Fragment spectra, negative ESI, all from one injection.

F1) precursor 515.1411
50.0394 1
72.9930 65 C2HO3-
111.0458 2
122.0607 2
123.0451 19 C7H7O2-
135.0453 24 C8H7O2-
143.8317 1
179.0350 66 C9H7O4-
191.0555 4
197.0456 100 C9H9O5-
219.8239 2
270.2599 2
359.0991 21 C15H19O10-
390.7535 2
479.1212 3
482.3012 2
497.1303 18 C22H25O13- (H2O lost)
515.1411 70 C22H27O14- precursor
Annotation: Likely formula C22H28O14 ([M-H]-, ion C22H27O14-). Collision energy 27.5.

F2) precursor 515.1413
72.9930 37 C2HO3-
88.9880 22 C2HO4-
89.0242 7 C3H5O3-
93.0342 14 C6H5O-
111.0451 6 C6H7O2-
115.0034 3
123.0451 11 C7H7O2-
133.0143 9 C4H5O5-
135.0451 33 C8H7O2-
155.0350 6 C7H7O4-
173.0454 42 C7H9O5-
179.0350 100 C9H7O4-
191.0565 15 C7H11O6-
197.0458 58 C9H9O5-
341.0885 13 C15H17O9-
359.0993 16 C15H19O10-
497.1323 10 C22H25O13- (H2O lost)
515.1416 85 C22H27O14- precursor
Annotation: Likely formula C22H28O14 ([M-H]-, ion C22H27O14-). Collision energy 27.5.

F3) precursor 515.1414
72.9931 70 C2HO3-
93.0346 2
111.0085 2
111.0451 4
123.0451 17 C7H7O2-
135.0453 29 C8H7O2-
151.0410 1
179.0351 77 C9H7O4-
191.0565 7 C7H11O6-
197.0457 100 C9H9O5-
341.0885 1
359.0988 18 C15H19O10-
373.8540 1
475.3824 1
479.1187 2
497.1306 20 C22H25O13- (H2O lost)
515.1412 59 C22H27O14- precursor
Annotation: Likely formula C22H28O14 ([M-H]-, ion C22H27O14-). Collision energy 27.5.

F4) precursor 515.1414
72.9930 68 C2HO3-
93.0344 2
111.0087 2
111.0451 4
123.0452 16 C7H7O2-
135.0453 25 C8H7O2-
151.0406 2
155.0348 1
179.0351 73 C9H7O4-
191.0565 1
197.0457 100 C9H9O5-
341.0876 2
359.0988 19 C15H19O10-
479.1202 4
497.1309 17 C22H25O13- (H2O lost)
515.1412 58 C22H27O14- precursor
Annotation: Likely formula C22H28O14 ([M-H]-, ion C22H27O14-). Collision energy 27.5.

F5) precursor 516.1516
55.9735 1
59.0136 1
93.0956 1
157.0545 1
217.0744 1
301.1632 1
310.0724 1
323.0440 17 C17H9NO6-•
324.0517 66 C17H10NO6-
338.0677 31 C18H12NO6-
339.0750 38 C18H13NO6-•
339.1080 1
352.0815 6 C19H14NO6-
353.0902 21 C19H15NO6-•
354.0984 32 C19H16NO6-
486.1044 14 C23H20NO11- (C2H6 lost)
508.1683 1
516.1513 100 C25H26NO11- precursor
Annotation: Likely formula C25H27NO11 ([M-H]-, ion C25H26NO11-). Collision energy 27.5.

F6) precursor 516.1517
59.0138 9 C2H3O2-
71.0138 3 C3H3O2-
85.0289 1
87.0086 17 C3H3O3-
89.0242 3 C3H5O3-
101.0245 5 C4H5O3-
113.0243 2
284.7554 2
323.0431 14 C17H9NO6-•
324.0518 60 C17H10NO6-
338.0675 31 C18H12NO6-
339.0755 40 C18H13NO6-•
352.0829 5 C19H14NO6-
353.0911 15 C19H15NO6-•
354.0987 32 C19H16NO6-
358.1605 8
486.1051 14 C23H20NO11- (C2H6 lost)
516.1516 100 C25H26NO11- precursor
Annotation: Likely formula C25H27NO11 ([M-H]-, ion C25H26NO11-). Collision energy 27.5.

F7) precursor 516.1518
87.0091 1
96.9602 16
262.1589 1
296.0565 1
297.0305 1
309.0605 2
310.0706 2
323.0443 25 C17H9NO6-•
324.0515 82 C17H10NO6-
338.0674 36 C18H12NO6-
339.0749 43 C18H13NO6-•
344.7260 1
353.0907 31 C19H15NO6-•
354.0627 2
354.0984 52 C19H16NO6-
516.1516 100 C25H26NO11- precursor
Annotation: Likely formula C25H27NO11 ([M-H]-, ion C25H26NO11-). Collision energy 27.5.

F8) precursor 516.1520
310.0747 1
323.0439 36 C17H9NO6-•
324.0511 18 C17H10NO6-
338.0675 100 C18H12NO6-
339.0749 18 C18H13NO6-•
353.0504 2
353.0912 32 C19H15NO6-•
354.0992 28 C19H16NO6-
516.1526 44 C25H26NO11- precursor
Annotation: Likely formula C25H27NO11 ([M-H]-, ion C25H26NO11-). Collision energy 27.5.

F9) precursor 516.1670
308.0576 4 C17H10NO5-
322.0713 5 C18H12NO5-
350.0663 13 C19H12NO6-
425.0913 10
436.0839 14 C26H14NO6- (C3H12O2 lost)
437.0902 31 C26H15NO6-•
438.0973 10 C26H16NO6- (C3H10O2 lost)
440.1152 6 C26H18NO6- (C3H8O2 lost)
441.0836 6
453.0848 27
456.1106 29 C26H18NO7- (C3H8O lost)
467.1401 5
468.1087 72 C27H18NO7- (C2H8O lost)
482.1253 5 C28H20NO7- (CH6O lost)
483.1319 16 C28H21NO7-•
486.1571 4 C28H24NO7- (CH2O lost)
498.1566 100 C29H24NO7- (H2O lost)
516.1652 54 C29H26NO8- precursor
Annotation: Formula only (level 4): C29H27NO8, [M-H]-. Collision energy 27.5.

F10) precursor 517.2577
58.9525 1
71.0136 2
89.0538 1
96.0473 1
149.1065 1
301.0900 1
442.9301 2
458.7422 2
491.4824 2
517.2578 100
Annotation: Unknown. Collision energy 27.5.

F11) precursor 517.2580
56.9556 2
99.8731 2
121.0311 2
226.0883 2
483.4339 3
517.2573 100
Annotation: No confident match or formula. Collision energy 27.5.

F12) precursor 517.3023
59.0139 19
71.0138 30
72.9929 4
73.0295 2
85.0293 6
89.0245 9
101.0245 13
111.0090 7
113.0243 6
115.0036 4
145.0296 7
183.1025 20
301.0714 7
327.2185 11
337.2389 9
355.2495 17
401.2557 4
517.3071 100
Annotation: Not annotated. Collision energy 27.5.

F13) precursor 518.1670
160.0404 100 C9H6NO2-
173.0456 3
188.0354 1
192.0673 1
322.0732 1
356.1141 47 C19H18NO6-
356.1513 3
518.1668 18 C25H28NO11- precursor
Annotation: Best formula C25H29NO11 as [M-H]-; not identified further. Collision energy 27.5.

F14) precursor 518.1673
162.0561 100 C9H8NO2-
270.1139 21 C16H16NO3-
356.1501 2
432.1641 3
474.1772 32 C24H28NO9- (CO2 lost)
Annotation: The ion is C25H28NO11-. Collision energy 27.5.
Chance of each structure for C25H29NO11 [M-H]-: O=C(O)CC(=O)OCC1OC(Oc2ccc(CC3NCCc4cc(O)c(O)cc43)cc2)C(O)C(O)C1O (in silico) 10% | O=C(O)CC(=O)OCC1OC(Oc2c(O)ccc3c2C(Cc2ccc(O)cc2)NCC3)C(O)C(O)C1O (in silico) 3% | not listed 87%

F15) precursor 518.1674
160.0404 100 C9H6NO2-
173.0453 7 C7H9O5-
192.0671 3
206.0825 2
256.0727 1
297.1007 1
300.1252 1
312.1252 6 C18H18NO4-
322.0733 1
340.1192 19 C19H18NO5-
344.1135 1
355.1438 6
356.1140 53 C19H18NO6-
356.1520 11 C20H22NO5-
518.1619 24 C25H28NO11- precursor
Annotation: Ion C25H28NO11-; neutral C25H29NO11, RDBE 12; structure open. Collision energy 27.5.

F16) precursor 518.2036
59.0139 2
149.0608 10 C9H9O2-
150.0639 2
160.0165 8
165.0795 10 C9H11NO2-•
175.0401 4
176.0481 2
180.1027 20 C10H14NO2-
204.0660 2
255.0660 25 C15H11O4-
269.0812 3
283.0591 2
284.1299 18 C17H18NO3-
299.1162 18 C17H17NO4-•
314.1413 18 C18H20NO4-
324.1243 3
341.1279 2
356.1507 100 C20H22NO5-
Annotation: Best ion formula, uncertain: C26H32NO10-. Collision energy 27.5.

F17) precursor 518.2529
61.9883 4
78.9590 34 O3P-
96.9695 4
150.9799 1
152.9958 100 C3H6O5P-
171.0063 3
277.2175 3
431.2210 31 C21H36O7P- (C3H5NO2 lost)
518.2525 24 C24H41NO9P- precursor
Annotation: Lipid LPS 18:3 (C24H42NO9P, [M-H]-); chains and positions are not fixed. Collision energy 27.5.

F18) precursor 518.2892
59.0137 4 C2H3O2-
61.9883 4
78.9590 9 O3P-
152.9959 24 C3H6O5P-
182.0220 1
238.0497 4 C7H13NO6P-
279.2332 100 C18H31O2-
518.2894 72 C25H45NO8P- precursor
Annotation: Likely formula C25H46NO8P ([M-H]-, ion C25H45NO8P-). Likely class: Glycerophospholipids. Collision energy 27.5.
Chance of each structure for C25H46NO8P [M-H]-: CCCCCC=CCC=CCCCCCCCC(=O)OCC(O)COP(=O)(O)OCCNC(C)=O 42% | CCCCCC=CCC=CCCCCCCCC(=O)OC(CO)COP(=O)(O)OCCNC(C)=O (in silico) 4% | not listed 54%

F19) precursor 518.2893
78.9589 6 O3P-
152.9960 10 C3H6O5P-
182.0218 1
279.2332 100 C18H31O2-
518.2900 48 C25H45NO8P- precursor
Annotation: Likely formula C25H46NO8P ([M-H]-, ion C25H45NO8P-). Likely class: Glycerophospholipids. Collision energy 27.5.
Chance of each structure for C25H46NO8P [M-H]-: CCCCCC=CCC=CCCCCCCCC(=O)OCC(O)COP(=O)(O)OCCNC(C)=O 42% | CCCCCC=CCC=CCCCCCCCC(=O)OC(CO)COP(=O)(O)OCCNC(C)=O (in silico) 4% | not listed 54%

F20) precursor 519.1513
59.0138 11 C2H3O2-
107.0502 19 C7H7O-
113.0245 10 C5H5O3-
151.0399 8 C8H7O3-
164.0478 19 C9H8O3-•
175.0036 10
176.0116 9
190.0273 100 C10H6O4-•
191.0358 12 C10H7O4-
205.0507 98 C11H9O4-
223.0618 12 C11H11O5-
256.0746 15 C15H12O4-•
263.1147 13 C11H19O7-
271.0980 23 C16H15O4-
313.1088 9 C18H17O5-
367.1033 18 C17H19O9-
475.1611 67 C24H27O10- (CO2 lost)
519.1516 57 C25H27O12- precursor
Annotation: Likely formula C25H28O12 ([M-H]-, ion C25H27O12-). Likely class: Cinnamic acids and derivatives. Collision energy 27.5.

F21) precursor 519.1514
59.0138 3
85.0295 2
89.0244 1
113.0244 100 C5H5O3-
145.0296 3
191.0561 2
197.0972 1
307.0820 2
421.1145 2
519.1505 2 C25H27O12- precursor
Annotation: Likely formula C25H28O12 ([M-H]-, ion C25H27O12-). Collision energy 27.5.

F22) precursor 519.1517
59.0139 8 C2H3O2-
71.0138 18 C3H3O2-
115.0035 2
115.0400 6 C5H7O3-
171.1029 2
225.0550 3
237.0548 2
238.0642 2
253.0512 10 C15H9O4-
253.0867 8 C16H13O3-
254.0587 11 C15H10O4-•
278.0590 2
282.0536 63 C16H10O5-•
297.0771 100 C17H13O5-
329.2341 16
403.2686 2
459.1306 47 C23H23O10- (C2H4O2 lost)
489.1014 2
Annotation: The ion is C25H27O12-. Collision energy 27.5.

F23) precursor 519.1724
59.0137 6 C2H3O2-
71.0137 4 C3H3O2-
89.0244 5 C3H5O3-
101.0244 4 C4H5O3-
119.0347 2
149.0243 5 C8H5O3-
151.0609 4 C5H11O5-
164.0479 23 C9H8O3-•
175.0037 2
179.0716 4 C10H11O3-
190.0274 35 C10H6O4-•
205.0508 64 C11H9O4-
206.0592 3
221.0824 6 C12H13O4-
223.0612 24 C11H11O5-
237.0776 2
265.0717 11 C13H13O6-
519.1727 100 C22H31O14- precursor
Annotation: The ion is C22H31O14-. Likely class: Fatty Acyls. Collision energy 27.5.

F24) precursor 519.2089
59.0138 54 C2H3O2-
71.0138 21 C3H3O2-
73.0294 7 C3H5O2-
83.0139 2
85.0294 9 C4H5O2-
89.0244 18 C3H5O3-
95.0135 1
97.0293 7 C5H5O2-
99.0090 3
101.0244 26 C4H5O3-
113.0244 14 C5H5O3-
115.0400 28 C5H7O3-
119.0349 6 C4H7O4-
143.0343 1
159.0296 1
161.0452 8 C6H9O5-
179.0565 1
263.1138 100 C11H19O7-
Annotation: The ion is C23H35O13-. Collision energy 27.5.

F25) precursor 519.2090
59.0138 100 C2H3O2-
71.0138 28 C3H3O2-
73.0294 10 C3H5O2-
83.0138 2
85.0294 9 C4H5O2-
87.0087 3
89.0244 25 C3H5O3-
95.0139 2
99.0088 2
101.0243 31 C4H5O3-
113.0244 17 C5H5O3-
119.0348 6 C4H7O4-
129.0561 1
161.0459 11 C6H9O5-
179.0566 2
263.1138 100 C11H19O7-
421.2056 2
493.3972 2
Annotation: The ion is C23H35O13-. Collision energy 27.5.

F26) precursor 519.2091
59.0138 100 C2H3O2-
71.0138 20 C3H3O2-
73.0295 10 C3H5O2-
85.0296 14 C4H5O2-
89.0244 2
97.0295 4
101.0242 19 C4H5O3-
101.0609 10 C5H9O2-
108.0215 2
113.0243 12 C5H5O3-
115.0400 19 C5H7O3-
145.0871 10 C7H13O3-
161.0452 18 C6H9O5-
163.0405 2
191.0570 2
193.0514 5 C10H9O4-
263.1138 69 C11H19O7-
459.2592 3
Annotation: The ion is C23H35O13-. Collision energy 27.5.

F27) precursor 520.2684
61.9883 1
78.9590 20 O3P-
96.9695 4 H2O4P-
152.9959 100 C3H6O5P-
171.0065 4 C3H8O6P-
279.2335 2
433.2365 18 C21H38O7P- (C3H5NO2 lost)
520.2688 27 C24H43NO9P- precursor
Annotation: Likely formula C24H44NO9P ([M-H]-, ion C24H43NO9P-). Likely class: Glycerophospholipids. Collision energy 27.5.

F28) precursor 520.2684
78.9590 36 O3P-
96.9695 3
152.9958 100 C3H6O5P-
171.0063 4
279.2335 2
433.2363 30 C21H38O7P- (C3H5NO2 lost)
433.2951 1
520.2686 32 C24H43NO9P- precursor
Annotation: Likely formula C24H44NO9P ([M-H]-, ion C24H43NO9P-). Likely class: Glycerophospholipids. Collision energy 27.5.

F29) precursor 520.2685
78.9590 37 O3P-
96.9695 3
152.9958 100 C3H6O5P-
171.0062 3
279.2336 4
433.2363 28 C21H38O7P- (C3H5NO2 lost)
520.2687 26 C24H43NO9P- precursor
Annotation: Likely formula C24H44NO9P ([M-H]-, ion C24H43NO9P-). Likely class: Glycerophospholipids. Collision energy 27.5.

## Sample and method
Organism listed for the study: Coptis chinensis
Acquired on: Q Exactive
Study: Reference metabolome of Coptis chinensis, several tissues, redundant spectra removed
